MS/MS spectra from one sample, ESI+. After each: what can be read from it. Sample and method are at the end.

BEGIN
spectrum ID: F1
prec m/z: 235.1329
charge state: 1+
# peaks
55.0550, 155 (C4H7+); 57.0705, 615 (C4H9+); 67.0549, 261 (C5H7+)
69.0706, 211 (C5H9+); 71.0497, 189 (C4H7O+); 81.0705, 308 (C6H9+)
83.0499, 153 (C5H7O+); 83.0861, 123 (C6H11+); 85.0654, 206 (C5H9O+)
93.0703, 226 (C7H9+); 95.0496, 262 (C6H7O+); 95.0859, 346 (C7H11+)
105.0701, 149 (C8H9+); 107.0860, 241 (C8H11+); 109.0653, 265 (C7H9O+)
109.1012, 293 (C8H13+); 113.0599, 1000 (C6H9O2+); 119.0860, 142 (C9H11+)
121.1012, 268 (C9H13+); 123.0805, 119 (C8H11O+); 131.0852, 116 (C10H11+)
133.1014, 197 (C10H13+); 135.0805, 129 (C9H11O+); 135.1169, 125 (C10H15+)
137.0966, 170 (C9H13O+); 149.0590, 295; 161.0958, 132 (C11H13O+)
177.0914, 149 (C11H13O2+); 179.1065, 152 (C11H15O2+); 191.1431, 665 (C13H19O+)
201.1637, 146; 213.9236, 122; 218.1334, 346
219.1386, 224; 219.1740, 118; 235.1334, 254 (C14H19O3+ (precursor))
END
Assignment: Ion formula C14H19O3+; adduct and structure open. Estimated probability 0.97. Observed at 398 s.

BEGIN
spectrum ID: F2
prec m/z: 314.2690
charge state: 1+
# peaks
57.0705, 238 (C4H9+); 67.0549, 231 (C5H7+); 69.0705, 193 (C5H9+)
71.0497, 106 (C4H7O+); 71.0861, 99 (C5H11+); 74.0970, 1000
79.0548, 83 (C6H7+); 81.0704, 476 (C6H9+); 83.0858, 118 (C6H11+)
91.0546, 79 (C7H7+); 93.0702, 166 (C7H9+); 95.0859, 523 (C7H11+)
97.0647, 94 (C6H9O+); 97.1015, 76 (C7H13+); 99.0809, 78 (C6H11O+)
105.0695, 89 (C8H9+); 107.0856, 182 (C8H11+); 109.1020, 200 (C8H13+)
119.0854, 91 (C9H11+); 121.1013, 186 (C9H13+); 123.1164, 114 (C9H15+)
133.1007, 86 (C10H13+); 135.0806, 78 (C9H11O+); 135.1173, 98 (C10H15+)
137.1325, 87 (C10H17+); 147.0794, 104; 147.1166, 115 (C11H15+)
149.0594, 137; 149.1327, 98 (C11H17+); 161.1326, 76 (C12H17+)
163.0753, 133; 187.1112, 86; 218.9611, 137
218.9873, 75; 269.1902, 88; 279.2308, 99
END
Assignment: Ion formula C18H36NO3+; adduct and structure open. Estimated probability 1.00. Observed at 396 s.

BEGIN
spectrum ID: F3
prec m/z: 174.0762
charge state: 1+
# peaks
56.0501, 148 (C3H6N+); 57.0342, 1000 (C3H5O+); 72.0449, 76 (C3H6NO+)
81.0703, 52 (C6H9+); 86.0607, 125 (C4H8NO+); 87.0444, 71 (C4H7O2+)
92.9004, 48; 104.0710, 281 (C4H10NO2+); 105.0547, 71 (C4H9O3+)
106.9920, 53; 107.0856, 56; 118.0651, 73
119.0852, 70; 121.0652, 44; 121.1009, 51
125.0027, 87; 128.0707, 236 (C6H10NO2+); 131.0016, 49
131.0857, 52; 132.0656, 172 (C5H10NO3+); 132.0811, 209
133.1010, 71; 133.9268, 61; 145.0882, 54
146.0812, 373 (C6H12NO3+); 147.0808, 81; 148.0968, 499
149.0118, 76; 149.0233, 191; 149.0593, 54
149.0971, 49; 151.9379, 102; 158.0817, 183
159.1035, 43; 159.1170, 58; 174.0762, 537 (C7H12NO4+ (precursor))
END
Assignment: Ion formula C7H12NO4+; adduct and structure open. Estimated probability 0.98. Observed at 391 s.

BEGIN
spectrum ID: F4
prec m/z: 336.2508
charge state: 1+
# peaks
57.0704, 23 (C4H9+); 59.0496, 8 (C3H7O+); 67.0546, 10 (C5H7+)
69.0704, 10 (C5H9+); 71.0495, 7 (C4H7O+); 74.0970, 102 (C4H12N+)
75.1003, 8; 81.0702, 20 (C6H9+); 81.0893, 9
84.0600, 12; 87.0445, 9 (C4H7O2+); 91.0545, 7 (C7H7+)
95.0859, 21 (C7H11+); 97.0655, 7 (C6H9O+); 99.0807, 9 (C6H11O+)
107.0857, 12 (C8H11+); 109.1013, 10 (C8H13+); 119.0855, 9 (C9H11+)
121.1013, 9 (C9H13+); 123.0811, 10 (C8H11O+); 123.1168, 8 (C9H15+)
131.0485, 7; 133.1014, 17 (C10H13+); 222.1496, 8
303.3217, 10; 336.2507, 1000 (C18H35NNaO3+ (precursor))
END
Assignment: Ion formula C18H35NNaO3+; adduct and structure open. This ion alone may not settle the call. Estimated probability 0.98. Observed at 393 s.

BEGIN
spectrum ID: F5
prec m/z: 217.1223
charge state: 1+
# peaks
67.0549, 301 (C5H7+); 69.0705, 1000 (C5H9+); 71.0497, 138 (C4H7O+)
73.0653, 146 (C4H9O+); 80.9485, 226; 82.9456, 75
83.0495, 76 (C5H7O+); 90.9771, 123; 93.0702, 80 (C7H9+)
95.0497, 448 (C6H7O+); 95.0860, 80 (C7H11+); 97.0653, 308 (C6H9O+)
105.0700, 74 (C8H9+); 107.0494, 296 (C7H7O+); 107.0856, 110 (C8H11+)
109.1016, 78 (C8H13+); 111.0442, 89 (C6H7O2+); 115.0756, 629 (C6H11O2+)
119.0855, 112 (C9H11+); 121.1009, 94 (C9H13+); 133.0648, 98 (C9H9O+)
135.0805, 609 (C9H11O+); 135.1165, 75 (C10H15+); 147.0802, 81 (C10H11O+)
155.0699, 117; 159.0806, 81 (C11H11O+); 159.1170, 149 (C12H15+)
161.0956, 210; 175.1111, 116; 189.0904, 153
189.1258, 74; 194.9437, 159; 199.1123, 87 (C14H15O+)
201.1636, 96; 203.1428, 130; 217.1247, 327 (C14H17O2+ (precursor))
END
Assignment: Ion formula C14H17O2+; adduct and structure open. Estimated probability 0.98. Observed at 404 s.

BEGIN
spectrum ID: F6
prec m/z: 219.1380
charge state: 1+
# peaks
57.0705, 142 (C4H9+); 67.0548, 40 (C5H7+); 69.0703, 60 (C5H9+)
71.0860, 61 (C5H11+); 81.0703, 98 (C6H9+); 90.9771, 92
95.0861, 61 (C7H11+); 99.0805, 48 (C6H11O+); 105.0705, 68 (C8H9+)
107.0859, 91 (C8H11+); 109.0652, 108 (C7H9O+); 119.0857, 80 (C9H11+)
121.0292, 46 (C7H5O2+); 121.0651, 48 (C8H9O+); 121.1013, 65 (C9H13+)
128.9637, 46; 131.0858, 47 (C10H11+); 133.1009, 67 (C10H13+)
135.0804, 105 (C9H11O+); 135.1173, 46 (C10H15+); 145.1013, 60 (C11H13+)
147.0805, 61 (C10H11O+); 147.1168, 47 (C11H15+); 149.0599, 166 (C9H9O2+)
159.1168, 43 (C12H15+); 161.0959, 71 (C11H13O+); 163.0751, 312 (C10H11O2+)
164.0797, 41; 173.1328, 64 (C13H17+); 174.9849, 84
175.1111, 82; 177.1272, 43 (C12H17O+); 194.0118, 55
203.1431, 86; 205.1230, 126 (C13H17O2+); 219.1380, 1000 (C14H19O2+ (precursor))
END
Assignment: Ion formula C14H19O2+; adduct and structure open. Estimated probability 0.97. Observed at 392 s.

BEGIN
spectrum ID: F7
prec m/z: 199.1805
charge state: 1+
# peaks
55.0548, 61 (C4H7+); 55.9349, 84; 57.0340, 61 (C3H5O+)
57.0706, 45 (C4H9+); 67.0547, 69 (C5H7+); 69.0704, 73 (C5H9+)
71.0496, 59 (C4H7O+); 72.0448, 88 (C3H6NO+); 74.0970, 1000 (C4H12N+)
75.1001, 65; 76.9792, 83; 81.0705, 121 (C6H9+)
83.0859, 93 (C6H11+); 88.9686, 42; 93.0701, 44 (C7H9+)
95.0494, 56 (C6H7O+); 95.0856, 92 (C7H11+); 100.0762, 277 (C5H10NO+)
106.9923, 118; 107.0492, 49 (C7H7O+); 109.1011, 42 (C8H13+)
121.1008, 44 (C9H13+); 125.0026, 145; 128.9508, 267
131.9740, 41; 135.9451, 80; 145.1010, 56
146.9619, 131; 153.9559, 63; 155.9751, 52
158.0024, 50; 171.0205, 60; 172.0966, 53
173.0955, 42; 176.9723, 52; 199.1810, 239 (C11H23N2O+ (precursor))
END
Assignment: C11H23N2O+; most likely C11H22N2O as [M+H]+. No structure assigned. Class: Organic carbonic acids and derivatives. Estimated probability 0.93. Observed at 393 s.
Ranked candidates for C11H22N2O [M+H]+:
3-cyclohexyl-1,1-diethylurea, CCN(CC)C(=O)NC1CCCCC1 0.45
not listed 0.55

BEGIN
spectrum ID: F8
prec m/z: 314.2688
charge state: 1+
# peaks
55.0548, 75 (C4H7+); 57.0704, 173 (C4H9+); 67.0550, 259 (C5H7+)
69.0703, 192 (C5H9+); 74.0970, 1000; 79.0547, 88 (C6H7+)
81.0704, 406 (C6H9+); 83.0863, 91 (C6H11+); 91.0544, 123 (C7H7+)
93.0700, 140 (C7H9+); 95.0862, 364 (C7H11+); 97.0648, 74 (C6H9O+)
97.1018, 72 (C7H13+); 102.0916, 107; 105.0698, 73 (C8H9+)
107.0857, 116 (C8H11+); 109.1011, 227 (C8H13+); 119.0851, 72 (C9H11+)
120.0557, 114; 121.1012, 110 (C9H13+); 123.0802, 61 (C8H11O+)
123.1166, 123 (C9H15+); 133.1006, 60 (C10H13+); 145.1010, 75 (C11H13+)
147.0797, 77; 147.1167, 90 (C11H15+); 149.0596, 123
161.1320, 64; 165.1268, 67; 187.1107, 62
218.1015, 302; 269.1880, 64; 279.2309, 63
296.1266, 63; 297.1834, 60; 303.3224, 67
END
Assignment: Ion formula C18H36NO3+; adduct and structure open. Estimated probability 1.00. Observed at 403 s.

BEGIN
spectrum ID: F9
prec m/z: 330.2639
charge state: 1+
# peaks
57.0707, 113 (C4H9+); 69.0704, 50 (C5H9+); 74.0970, 1000
75.1002, 58; 81.0701, 58 (C6H9+); 95.0857, 40
97.0651, 34; 107.0857, 32; 117.0545, 59 (C5H9O3+)
120.0555, 76
END
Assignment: Ion formula C18H36NO4+; adduct and structure open. Estimated probability 0.99. Observed at 394 s.

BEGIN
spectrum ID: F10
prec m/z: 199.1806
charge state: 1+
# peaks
55.0549, 72 (C4H7+); 55.9350, 82; 57.0341, 84 (C3H5O+)
57.0705, 139 (C4H9+); 67.0546, 85 (C5H7+); 69.0705, 218 (C5H9+)
71.0496, 74 (C4H7O+); 72.0449, 82 (C3H6NO+); 74.0970, 1000 (C4H12N+)
75.1003, 51; 81.0704, 165 (C6H9+); 83.0861, 121 (C6H11+)
85.0655, 120 (C5H9O+); 88.9684, 44; 93.0704, 125 (C7H9+)
95.0858, 144 (C7H11+); 97.0649, 76 (C6H9O+); 100.0760, 321 (C5H10NO+)
106.9919, 90; 107.0856, 44 (C8H11+); 109.1013, 53 (C8H13+)
111.0800, 43 (C7H11O+); 121.1013, 58 (C9H13+); 123.0807, 44
125.0028, 117; 128.9510, 232; 135.9451, 82
145.1006, 58; 146.9608, 139; 153.9558, 68
155.9747, 55; 158.9613, 51; 172.0960, 45
176.0129, 45; 181.1224, 43; 199.1803, 192 (C11H23N2O+ (precursor))
END
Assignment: C11H23N2O+; most likely C11H22N2O as [M+H]+. No structure assigned. Class: Organic carbonic acids and derivatives. Estimated probability 0.92. Observed at 401 s.
Ranked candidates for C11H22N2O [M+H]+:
3-cyclohexyl-1,1-diethylurea, CCN(CC)C(=O)NC1CCCCC1 0.45
not listed 0.55

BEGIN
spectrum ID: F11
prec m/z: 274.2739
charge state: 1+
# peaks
55.0549, 32 (C4H7+); 57.0706, 97 (C4H9+); 67.0546, 25 (C5H7+)
69.0705, 33 (C5H9+); 70.0658, 168; 71.0494, 31 (C4H7O+)
71.0856, 46 (C5H11+); 74.0969, 35; 81.0703, 59 (C6H9+)
83.0860, 25 (C6H11+); 85.0655, 35 (C5H9O+); 85.1020, 28 (C6H13+)
88.0761, 192; 93.0702, 66 (C7H9+); 95.0858, 57 (C7H11+)
102.0917, 31; 105.0702, 34; 106.0866, 123
109.0652, 38; 109.1014, 32 (C8H13+); 112.0758, 64
119.0857, 34; 120.0558, 137; 121.1014, 35 (C9H13+)
123.0806, 25; 133.1015, 52; 137.0954, 25
147.0805, 33; 147.1163, 31; 159.1165, 26
161.0952, 24; 171.1379, 32; 175.0745, 42
235.1705, 26; 256.2638, 66 (C16H34NO+); 274.2739, 1000 (C16H36NO2+ (precursor))
END
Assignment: Ion formula C16H36NO2+; adduct and structure open. Estimated probability 1.00. Observed at 405 s.

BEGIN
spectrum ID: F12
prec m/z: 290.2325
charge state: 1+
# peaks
55.0548, 37; 57.0342, 38; 57.0707, 249 (C4H9+)
59.0499, 113 (C3H7O+); 67.0549, 53 (C5H7+); 69.0705, 337 (C5H9+)
71.0498, 123 (C4H7O+); 73.0653, 46 (C4H9O+); 74.0971, 52
81.0705, 40 (C6H9+); 85.0654, 295 (C5H9O+); 93.0704, 42 (C7H9+)
95.0497, 45 (C6H7O+); 95.0861, 61 (C7H11+); 97.0652, 246 (C6H9O+)
103.0757, 787 (C5H11O2+); 111.0809, 33; 115.0756, 1000 (C6H11O2+)
116.0791, 46; 121.1013, 34; 123.1169, 56 (C9H15+)
131.0853, 47 (C10H11+); 135.0805, 34; 137.0964, 30
217.1434, 39; 218.1195, 126
END
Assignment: C15H32NO4+; most likely C15H28O4 as [M+NH4]+. No structure assigned. Estimated probability 0.99. Observed at 400 s.

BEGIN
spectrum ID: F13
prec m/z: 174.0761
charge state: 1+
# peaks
56.0502, 122 (C3H6N+); 57.0342, 1000 (C3H5O+); 58.0658, 42 (C3H8N+)
72.0449, 75 (C3H6NO+); 82.0657, 51 (C5H8N+); 86.0606, 105 (C4H8NO+)
87.0444, 84 (C4H7O2+); 91.0545, 54; 92.9005, 55
93.0703, 41; 98.0603, 45 (C5H8NO+); 104.0710, 257 (C4H10NO2+)
105.0549, 82 (C4H9O3+); 106.9920, 40; 118.0650, 69
119.0857, 106; 121.1010, 57; 125.0025, 63
128.0706, 221 (C6H10NO2+); 131.0015, 50; 131.0852, 48
132.0657, 194 (C5H10NO3+); 132.0809, 210; 133.1009, 53
133.9269, 52; 145.0881, 61; 146.0812, 392 (C6H12NO3+)
147.0804, 244; 148.0969, 454; 149.0114, 63
149.0232, 157; 151.9376, 119; 158.0815, 183
159.0807, 54; 159.1038, 57; 174.0762, 469 (C7H12NO4+ (precursor))
END
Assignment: Ion formula C7H12NO4+; adduct and structure open. Estimated probability 0.98. Observed at 402 s.

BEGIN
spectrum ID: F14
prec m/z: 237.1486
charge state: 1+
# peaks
55.0549, 170 (C4H7+); 57.0705, 631 (C4H9+); 67.0549, 347 (C5H7+)
69.0705, 317 (C5H9+); 79.0547, 134 (C6H7+); 81.0704, 747 (C6H9+)
83.0496, 174 (C5H7O+); 83.0859, 211 (C6H11+); 85.0653, 128 (C5H9O+)
89.0602, 253; 93.0703, 277 (C7H9+); 95.0859, 1000 (C7H11+)
97.0651, 184 (C6H9O+); 105.0700, 122 (C8H9+); 107.0856, 380 (C8H11+)
109.0652, 256 (C7H9O+); 109.1015, 369 (C8H13+); 111.0806, 148 (C7H11O+)
119.0857, 224 (C9H11+); 121.1009, 412 (C9H13+); 123.0804, 127 (C8H11O+)
133.1010, 149 (C10H13+); 135.0809, 324 (C9H11O+); 135.1170, 152 (C10H15+)
137.0959, 182 (C9H13O+); 145.1009, 158 (C11H13+); 149.0961, 122 (C10H13O+)
161.1326, 142 (C12H17+); 163.0755, 346 (C10H11O2+); 173.1323, 151 (C13H17+)
181.0859, 218 (C10H13O3+); 191.1430, 983 (C13H19O+); 192.1460, 141
193.1582, 119; 219.1372, 214; 237.1481, 242 (C14H21O3+ (precursor))
END
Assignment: Ion formula C14H21O3+; adduct and structure open. Estimated probability 0.99. Observed at 391 s.

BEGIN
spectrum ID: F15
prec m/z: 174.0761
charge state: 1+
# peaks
56.0501, 137 (C3H6N+); 57.0342, 1000 (C3H5O+); 62.0607, 537 (C2H8NO+)
70.0292, 100 (C3H4NO+); 72.0448, 78 (C3H6NO+); 74.0242, 300 (C2H4NO2+)
82.0653, 50 (C5H8N+); 86.0607, 110 (C4H8NO+); 87.0444, 67 (C4H7O2+)
88.0397, 69 (C3H6NO2+); 91.0547, 55; 92.9007, 66
98.0602, 55 (C5H8NO+); 104.0710, 312 (C4H10NO2+); 105.0547, 90 (C4H9O3+)
105.0700, 66; 107.0858, 59; 110.0601, 59 (C6H8NO+)
118.0654, 93; 119.0857, 109; 121.1011, 61
125.0027, 86; 128.0708, 255 (C6H10NO2+); 131.0816, 260
132.0657, 173 (C5H10NO3+); 132.0807, 250; 133.1012, 60
133.9273, 72; 146.0812, 407 (C6H12NO3+); 148.0968, 529
149.0115, 74; 149.0235, 391; 151.9374, 86
158.0813, 223; 159.1040, 78; 174.0763, 555 (C7H12NO4+ (precursor))
END
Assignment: Ion formula C7H12NO4+; adduct and structure open. Estimated probability 0.99. Observed at 397 s.

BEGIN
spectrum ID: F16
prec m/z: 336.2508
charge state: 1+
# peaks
55.0549, 43 (C4H7+); 57.0707, 52 (C4H9+); 59.0497, 38 (C3H7O+)
67.0549, 52 (C5H7+); 69.0705, 59 (C5H9+); 74.0970, 207 (C4H12N+)
81.0704, 106 (C6H9+); 83.0862, 34 (C6H11+); 84.0606, 32
85.0651, 23 (C5H9O+); 91.0546, 110 (C7H7+); 93.0706, 27 (C7H9+)
93.9242, 20; 95.0496, 37 (C6H7O+); 95.0858, 85 (C7H11+)
97.0652, 31 (C6H9O+); 97.1019, 35 (C7H13+); 99.0443, 29 (C5H7O2+)
105.0698, 30 (C8H9+); 109.1017, 58 (C8H13+); 114.0912, 27 (C6H12NO+)
119.0855, 31 (C9H11+); 121.1016, 43 (C9H13+); 123.1172, 42 (C9H15+)
133.1011, 28 (C10H13+); 151.1111, 21; 154.1224, 50 (C9H16NO+)
191.1082, 21; 245.2264, 31 (C18H29+); 263.2362, 23 (C16H32NaO+)
280.2634, 27; 297.2899, 60; 316.3750, 23
336.2509, 1000 (C18H35NNaO3+ (precursor))
END
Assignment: Ion formula C18H35NNaO3+; adduct and structure open. This ion alone may not settle the call. Estimated probability 0.97. Observed at 405 s.

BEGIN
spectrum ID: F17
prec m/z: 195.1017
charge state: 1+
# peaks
57.0706, 107 (C4H9+); 58.0657, 43; 67.0546, 62 (C5H7+)
69.0705, 72 (C5H9+); 70.0657, 61; 71.0496, 42 (C4H7O+)
72.0813, 61; 73.0290, 364 (C3H5O2+); 79.0545, 52 (C6H7+)
81.0704, 95 (C6H9+); 83.0860, 61 (C6H11+); 89.0600, 123
91.0545, 70 (C7H7+); 93.0700, 69 (C7H9+); 95.0497, 159 (C6H7O+)
95.0858, 128 (C7H11+); 107.0857, 72 (C8H11+); 109.1015, 114 (C8H13+)
109.9588, 67; 111.0808, 46 (C7H11O+); 113.9636, 47
121.0287, 353 (C7H5O2+); 121.0649, 113 (C8H9O+); 123.0804, 163 (C8H11O+)
131.9506, 57; 136.0474, 52; 137.0959, 71 (C9H13O+)
138.0662, 336; 139.1120, 47 (C9H15O+); 142.1590, 65
149.0598, 1000 (C9H9O2+); 150.0631, 88; 154.1223, 64
174.9851, 63; 177.0907, 273 (C11H13O2+); 178.0942, 53
END
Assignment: Ion formula C11H15O3+; adduct and structure open. Estimated probability 0.99. Observed at 390 s.

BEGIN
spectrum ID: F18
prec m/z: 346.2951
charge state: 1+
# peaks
57.0705, 121 (C4H9+); 67.0547, 46 (C5H7+); 74.0970, 1000
75.1000, 45; 81.0703, 70 (C6H9+); 83.0858, 43 (C6H11+)
93.0700, 57 (C7H9+); 95.0857, 67 (C7H11+); 97.0648, 46 (C6H9O+)
102.8742, 43; 107.0860, 49 (C8H11+); 120.0558, 275
123.1167, 73 (C9H15+); 133.1013, 42 (C10H13+); 159.1170, 49 (C12H15+)
179.0495, 53; 251.0338, 106
END
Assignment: Ion formula C19H40NO4+; adduct and structure open. Estimated probability 0.97. Observed at 405 s.

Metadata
Source given for the study: environmental samples
Acquired on: Q Exactive HF
Preparation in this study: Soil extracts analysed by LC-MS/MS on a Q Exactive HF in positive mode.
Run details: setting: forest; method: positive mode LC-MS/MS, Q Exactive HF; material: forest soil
Dataset: Tuebingen Forest Soil Meta-Metabolome
